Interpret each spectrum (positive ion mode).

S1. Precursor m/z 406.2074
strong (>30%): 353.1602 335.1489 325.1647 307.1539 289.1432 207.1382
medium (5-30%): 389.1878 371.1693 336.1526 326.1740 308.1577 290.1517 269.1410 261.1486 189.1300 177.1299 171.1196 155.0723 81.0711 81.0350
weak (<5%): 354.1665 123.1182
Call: C18H32NO9+; most likely C18H28O9 as [M+NH4]+. No structure assigned. (p = 0.98). Retention time: 3.3 min.

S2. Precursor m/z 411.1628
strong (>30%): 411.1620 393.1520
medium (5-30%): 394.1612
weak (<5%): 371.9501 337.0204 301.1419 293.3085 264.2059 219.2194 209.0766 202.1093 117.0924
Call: C18H28NaO9+; most likely C18H28O9 as [M+Na]+. No structure assigned. This ion alone may not settle the call. (p = 0.91). Retention time: 3.3 min.

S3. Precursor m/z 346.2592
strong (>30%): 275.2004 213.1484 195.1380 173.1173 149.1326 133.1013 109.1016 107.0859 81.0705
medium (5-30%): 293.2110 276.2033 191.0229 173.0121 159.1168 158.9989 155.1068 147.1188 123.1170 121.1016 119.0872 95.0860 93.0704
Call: C18H36NO5+; most likely C18H32O5 as [M+NH4]+. No structure assigned. (p = 0.96). Retention time: 3.6 min.

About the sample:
Organism or sample type: Zea mays
Acquired on: Q-Exactive
Method: Q-Exactive LC-MS/MS
Health: healthy
Study: 3D-Maize I
Keywords: Maize, Metabolomics, LC-MS/MS
